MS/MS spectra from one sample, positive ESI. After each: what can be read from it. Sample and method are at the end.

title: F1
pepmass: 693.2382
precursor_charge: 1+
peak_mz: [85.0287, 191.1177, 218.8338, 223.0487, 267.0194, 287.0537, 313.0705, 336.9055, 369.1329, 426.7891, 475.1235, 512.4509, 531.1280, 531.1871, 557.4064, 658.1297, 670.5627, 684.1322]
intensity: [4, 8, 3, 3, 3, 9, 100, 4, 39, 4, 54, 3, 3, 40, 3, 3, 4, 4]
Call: C33H41O16+; most likely C33H40O16 as [M+H]+. No structure assigned. Observed at 5.0 min.
Peak formulas, by exact mass: 531.1871 C27H31O11+; 475.1235 C23H23O11+; 369.1329 C21H21O6+; 313.0705 C17H13O6+

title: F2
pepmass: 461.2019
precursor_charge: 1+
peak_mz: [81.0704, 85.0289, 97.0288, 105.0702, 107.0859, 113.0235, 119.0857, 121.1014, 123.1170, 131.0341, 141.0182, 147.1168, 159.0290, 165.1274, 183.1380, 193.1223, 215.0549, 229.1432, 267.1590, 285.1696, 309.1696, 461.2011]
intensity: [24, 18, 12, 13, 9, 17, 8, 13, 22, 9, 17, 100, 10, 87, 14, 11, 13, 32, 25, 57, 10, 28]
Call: Tentative composition C21H33O11+. Observed at 5.4 min.
Peak formulas, by exact mass: 461.2011 C21H33O11+ precursor; 309.1696 C17H25O5+; 285.1696 C15H25O5+; 267.1590 C15H23O4+; 229.1432 C12H21O4+; 215.0549 C9H11O6+; 193.1223 C12H17O2+; 183.1380 C11H19O2+; 165.1274 C11H17O+; 159.0290 C6H7O5+; 147.1168 C11H15+; 141.0182 C6H5O4+; 131.0341 C5H7O4+; 123.1170 C9H15+; 121.1014 C9H13+; 119.0857 C9H11+; 113.0235 C5H5O3+; 107.0859 C8H11+; 105.0702 C8H9+; 97.0288 C5H5O2+; 85.0289 C4H5O2+; 81.0704 C6H9+

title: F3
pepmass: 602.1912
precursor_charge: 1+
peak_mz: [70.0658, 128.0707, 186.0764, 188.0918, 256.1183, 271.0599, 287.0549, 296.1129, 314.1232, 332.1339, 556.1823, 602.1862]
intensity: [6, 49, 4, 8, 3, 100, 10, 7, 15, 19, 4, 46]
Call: Composition C29H32NO13+; not identified further. Observed at 4.7 min.
Peak formulas, by exact mass: 602.1862 C29H32NO13+ precursor; 556.1823 C28H30NO11+ (loss of CH2O2); 332.1339 C14H22NO8+; 314.1232 C14H20NO7+; 296.1129 C14H18NO6+; 287.0549 C15H11O6+; 271.0599 C15H11O5+; 188.0918 C8H14NO4+; 186.0764 C8H12NO4+; 128.0707 C6H10NO2+; 70.0658 C4H8N+

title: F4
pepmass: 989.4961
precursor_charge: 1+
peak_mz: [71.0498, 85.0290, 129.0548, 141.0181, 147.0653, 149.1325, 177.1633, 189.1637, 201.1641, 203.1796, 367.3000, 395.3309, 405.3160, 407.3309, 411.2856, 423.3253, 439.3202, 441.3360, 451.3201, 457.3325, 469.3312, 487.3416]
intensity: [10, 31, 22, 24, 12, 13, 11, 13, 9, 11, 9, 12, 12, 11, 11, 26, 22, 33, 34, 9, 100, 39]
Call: C48H77O21+; most likely C48H76O21 as [M+H]+. No structure assigned. Observed at 5.4 min.
Peak formulas, by exact mass: 487.3416 C30H47O5+; 469.3312 C30H45O4+; 457.3325 C29H45O4+; 451.3201 C30H43O3+; 441.3360 C29H45O3+; 439.3202 C29H43O3+; 423.3253 C29H43O2+; 407.3309 C29H43O+; 405.3160 C29H41O+; 395.3309 C28H43O+; 367.3000 C26H39O+; 203.1796 C15H23+; 201.1641 C15H21+; 189.1637 C14H21+; 177.1633 C13H21+; 149.1325 C11H17+; 147.0653 C6H11O4+; 141.0181 C6H5O4+; 129.0548 C6H9O3+; 85.0290 C4H5O2+; 71.0498 C4H7O+

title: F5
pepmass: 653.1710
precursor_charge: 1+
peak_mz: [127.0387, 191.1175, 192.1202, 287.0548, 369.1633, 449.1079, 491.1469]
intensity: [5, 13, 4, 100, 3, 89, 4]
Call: C29H33O17+; most likely C29H32O17 as [M+H]+. No structure assigned. Observed at 4.8 min.
Ranked candidates for C29H32O17 [M+H]+: CC(=O)OCC1OC(Oc2c(-c3ccc(O)cc3)oc3cc(OC4OC(CO)C(O)C(O)C4O)cc(O)c3c2=O)C(O)C(O)C1O, p=0.28; Luteolin 7-(6'''-acetylallosyl-(1->2)-glucoside), CC(=O)OCC1OC(OC2C(Oc3cc(O)c4c(=O)cc(-c5ccc(O)c(O)c5)oc4c3)OC(CO)C(O)C2O)C(O)C(O)C1O, p=0.07; not listed, p=0.65
Peak formulas, by exact mass: 449.1079 C21H21O11+; 287.0548 C15H11O6+; 127.0387 C6H7O3+

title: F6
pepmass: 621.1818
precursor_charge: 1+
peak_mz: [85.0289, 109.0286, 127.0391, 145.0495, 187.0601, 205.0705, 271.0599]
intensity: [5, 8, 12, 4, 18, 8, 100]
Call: Composition C29H33O15+; not identified further. Observed at 5.4 min.
Peak formulas, by exact mass: 271.0599 C15H11O5+; 205.0705 C8H13O6+; 187.0601 C8H11O5+; 127.0391 C6H7O3+; 109.0286 C6H5O2+; 85.0289 C4H5O2+

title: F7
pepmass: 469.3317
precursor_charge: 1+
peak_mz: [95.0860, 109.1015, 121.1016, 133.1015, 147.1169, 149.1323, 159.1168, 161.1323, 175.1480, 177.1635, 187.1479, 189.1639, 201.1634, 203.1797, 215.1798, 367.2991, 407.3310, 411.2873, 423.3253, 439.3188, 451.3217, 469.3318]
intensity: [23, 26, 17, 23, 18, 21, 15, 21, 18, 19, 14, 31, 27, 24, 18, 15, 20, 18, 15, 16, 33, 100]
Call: Composition C30H45O4+; not identified further. Observed at 5.4 min.
Peak formulas, by exact mass: 469.3318 C30H45O4+ precursor; 451.3217 C30H43O3+ (loss of H2O); 439.3188 C29H43O3+ (loss of CH2O); 423.3253 C29H43O2+ (loss of CH2O2); 407.3310 C29H43O+ (loss of CH2O3); 367.2991 C26H39O+; 215.1798 C16H23+; 203.1797 C15H23+; 201.1634 C15H21+; 189.1639 C14H21+; 187.1479 C14H19+; 177.1635 C13H21+; 175.1480 C13H19+; 161.1323 C12H17+; 159.1168 C12H15+; 149.1323 C11H17+; 147.1169 C11H15+; 133.1015 C10H13+; 121.1016 C9H13+; 109.1015 C8H13+; 95.0860 C7H11+

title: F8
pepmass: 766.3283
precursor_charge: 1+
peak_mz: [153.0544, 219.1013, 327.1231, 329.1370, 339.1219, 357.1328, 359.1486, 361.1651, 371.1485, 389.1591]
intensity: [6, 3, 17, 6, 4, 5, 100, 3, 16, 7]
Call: C37H52NO16+; most likely C37H48O16 as [M+NH4]+. No structure assigned. Likely class: 2-arylbenzofuran flavonoids. Observed at 4.8 min.
Peak formulas, by exact mass: 389.1591 C21H25O7+; 371.1485 C21H23O6+; 359.1486 C20H23O6+; 357.1328 C20H21O6+; 329.1370 C19H21O5+; 327.1231 C19H19O5+; 153.0544 C8H9O3+

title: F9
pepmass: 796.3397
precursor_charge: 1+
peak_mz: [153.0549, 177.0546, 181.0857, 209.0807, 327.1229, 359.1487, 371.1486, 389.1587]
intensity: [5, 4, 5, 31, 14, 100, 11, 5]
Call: C38H54NO17+; most likely C38H50O17 as [M+NH4]+. No structure assigned. Observed at 4.8 min.
Peak formulas, by exact mass: 389.1587 C21H25O7+; 371.1486 C21H23O6+; 359.1487 C20H23O6+; 327.1229 C19H19O5+; 209.0807 C11H13O4+; 181.0857 C10H13O3+; 177.0546 C10H9O3+; 153.0549 C8H9O3+

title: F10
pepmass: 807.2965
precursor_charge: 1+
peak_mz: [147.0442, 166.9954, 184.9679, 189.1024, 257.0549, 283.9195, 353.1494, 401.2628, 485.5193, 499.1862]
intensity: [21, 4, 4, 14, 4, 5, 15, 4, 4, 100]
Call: No annotation. Observed at 5.1 min.

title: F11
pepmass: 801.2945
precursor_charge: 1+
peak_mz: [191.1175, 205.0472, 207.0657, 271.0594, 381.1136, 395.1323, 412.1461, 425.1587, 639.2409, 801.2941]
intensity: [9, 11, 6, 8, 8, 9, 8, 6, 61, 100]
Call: C38H50NaO17+; most likely C38H50O17 as [M+Na]+. No structure assigned. Observed at 4.8 min.
Ranked candidates for C38H50O17 [M+Na]+: COc1cc(C2Oc3c(OC)cc(CCCO)cc3C2CO)cc(OC)c1OC(CO)C(O)c1cc(OC)c(OC2OC(CO)C(O)C(O)C2O)c(OC)c1 (in silico), p=0.14; not listed, p=0.86
Peak formulas, by exact mass: 801.2941 C38H50NaO17+ precursor; 639.2409 C32H40NaO12+; 412.1461 C30H20O2+•; 381.1136 C25H17O4+; 207.0657 C11H11O4+; 205.0472 C9H10NaO4+

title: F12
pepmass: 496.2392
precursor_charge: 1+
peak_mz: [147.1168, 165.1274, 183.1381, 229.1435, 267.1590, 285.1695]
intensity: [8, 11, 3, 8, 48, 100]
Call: C21H38NO12+; most likely C21H34O12 as [M+NH4]+. No structure assigned. Observed at 5.4 min.
Peak formulas, by exact mass: 285.1695 C15H25O5+; 267.1590 C15H23O4+; 229.1435 C12H21O4+; 165.1274 C11H17O+; 147.1168 C11H15+

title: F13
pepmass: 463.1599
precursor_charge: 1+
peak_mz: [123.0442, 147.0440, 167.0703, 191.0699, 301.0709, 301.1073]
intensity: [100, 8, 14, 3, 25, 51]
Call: Tentative composition C23H27O10+. Observed at 5.3 min.
Peak formulas, by exact mass: 301.1073 C17H17O5+; 301.0709 C16H13O6+; 167.0703 C9H11O3+; 147.0440 C9H7O2+; 123.0442 C7H7O2+

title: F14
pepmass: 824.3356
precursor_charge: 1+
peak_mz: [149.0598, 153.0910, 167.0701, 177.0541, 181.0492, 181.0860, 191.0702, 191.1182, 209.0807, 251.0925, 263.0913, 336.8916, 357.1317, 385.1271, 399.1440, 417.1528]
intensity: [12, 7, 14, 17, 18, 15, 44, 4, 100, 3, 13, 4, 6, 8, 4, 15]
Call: C39H54NO18+; most likely C39H50O18 as [M+NH4]+. No structure assigned. Observed at 5.0 min.
Ranked candidates for C39H50O18 [M+NH4]+: COc1cc(C2OCC3C(c4cc(OC)c(OC(CO)C(O)c5cc(OC)c(OC6OC(CO)C(O)C(O)C6O)c(OC)c5)c(OC)c4)OCC23)cc(OC)c1O, p=0.09; COc1cc(C(O)C(CO)Oc2c(OC)cc(C3OCC4C(c5cc(OC)c(OC6OC(CO)C(O)C(O)C6O)c(OC)c5)OCC34)cc2OC)cc(OC)c1O, p=0.07; not listed, p=0.84
Peak formulas, by exact mass: 417.1528 C22H25O8+; 385.1271 C21H21O7+; 263.0913 C14H15O5+; 209.0807 C11H13O4+; 191.0702 C11H11O3+; 181.0860 C10H13O3+; 181.0492 C9H9O4+; 177.0541 C10H9O3+; 167.0701 C9H11O3+; 153.0910 C9H13O2+; 149.0598 C9H9O2+

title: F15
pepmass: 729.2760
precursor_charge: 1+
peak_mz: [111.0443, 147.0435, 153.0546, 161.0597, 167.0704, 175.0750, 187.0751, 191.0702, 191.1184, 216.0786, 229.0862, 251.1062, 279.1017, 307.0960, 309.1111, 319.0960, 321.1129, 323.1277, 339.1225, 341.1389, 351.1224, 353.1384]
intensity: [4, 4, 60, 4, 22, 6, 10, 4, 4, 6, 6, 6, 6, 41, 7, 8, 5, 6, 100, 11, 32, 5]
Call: Composition C37H45O15+; not identified further. Observed at 4.7 min.
Peak formulas, by exact mass: 353.1384 C21H21O5+; 351.1224 C21H19O5+; 341.1389 C20H21O5+; 339.1225 C20H19O5+; 323.1277 C20H19O4+; 321.1129 C20H17O4+; 319.0960 C20H15O4+; 309.1111 C19H17O4+; 307.0960 C19H15O4+; 279.1017 C18H15O3+; 251.1062 C17H15O2+; 229.0862 C14H13O3+; 191.0702 C11H11O3+; 187.0751 C12H11O2+; 175.0750 C11H11O2+; 167.0704 C9H11O3+; 161.0597 C10H9O2+; 153.0546 C8H9O3+

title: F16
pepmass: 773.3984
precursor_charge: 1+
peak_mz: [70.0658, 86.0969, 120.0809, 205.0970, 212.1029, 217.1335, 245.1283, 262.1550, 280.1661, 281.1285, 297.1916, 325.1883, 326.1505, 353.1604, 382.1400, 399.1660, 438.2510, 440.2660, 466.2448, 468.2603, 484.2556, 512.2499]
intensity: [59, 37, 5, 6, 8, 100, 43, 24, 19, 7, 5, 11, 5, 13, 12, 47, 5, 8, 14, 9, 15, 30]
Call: C40H53N8O8+; most likely C40H52N8O8 as [M+H]+. No structure assigned. Observed at 5.4 min.
Peak formulas, by exact mass: 512.2499 C26H34N5O6+; 484.2556 C25H34N5O5+; 326.1505 C18H20N3O3+; 281.1285 C17H17N2O2+; 280.1661 C14H22N3O3+; 262.1550 C14H20N3O2+; 245.1283 C14H17N2O2+; 217.1335 C13H17N2O+; 212.1029 C9H14N3O3+; 205.0970 C11H13N2O2+; 120.0809 C8H10N+; 86.0969 C5H12N+; 70.0658 C4H8N+

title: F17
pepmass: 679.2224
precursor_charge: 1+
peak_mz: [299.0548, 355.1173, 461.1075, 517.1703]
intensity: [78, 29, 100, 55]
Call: C32H39O16+; most likely C32H38O16 as [M+H]+. No structure assigned. Observed at 4.8 min.
Peak formulas, by exact mass: 517.1703 C26H29O11+; 461.1075 C22H21O11+; 355.1173 C20H19O6+; 299.0548 C16H11O6+

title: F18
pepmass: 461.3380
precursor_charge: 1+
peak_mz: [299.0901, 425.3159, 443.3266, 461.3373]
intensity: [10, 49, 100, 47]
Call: C27H45N2O4+; most likely C27H44N2O4 as [M+H]+. No structure assigned. Observed at 5.3 min.
Peak formulas, by exact mass: 461.3373 C27H45N2O4+ precursor; 443.3266 C27H43N2O3+ (loss of H2O); 425.3159 C27H41N2O2+ (loss of 2 H2O)

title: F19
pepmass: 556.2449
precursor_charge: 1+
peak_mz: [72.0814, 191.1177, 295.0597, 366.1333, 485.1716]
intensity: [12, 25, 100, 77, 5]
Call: C32H34N3O6+; most likely C32H33N3O6 as [M+H]+. No structure assigned. Observed at 5.2 min.
Peak formulas, by exact mass: 485.1716 C28H25N2O6+ (loss of C4H9N); 366.1333 C21H20NO5+; 295.0597 C17H11O5+; 191.1177 C11H15N2O+; 72.0814 C4H10N+

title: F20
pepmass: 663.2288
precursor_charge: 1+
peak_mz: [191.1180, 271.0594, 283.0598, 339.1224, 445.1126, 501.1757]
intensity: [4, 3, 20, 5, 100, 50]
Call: C32H39O15+; most likely C32H38O15 as [M+H]+. No structure assigned. Observed at 5.0 min.
Peak formulas, by exact mass: 501.1757 C26H29O10+; 445.1126 C22H21O10+; 339.1224 C20H19O5+; 283.0598 C16H11O5+

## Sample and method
Species: Genista tinctoria
MS platform: Orbitrap Fusion
Study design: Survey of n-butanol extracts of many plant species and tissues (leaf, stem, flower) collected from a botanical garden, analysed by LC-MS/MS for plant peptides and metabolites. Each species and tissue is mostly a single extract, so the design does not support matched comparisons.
Setting: botanical garden, adult live plants
Title: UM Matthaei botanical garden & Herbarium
Keywords: Plant peptides
Accession: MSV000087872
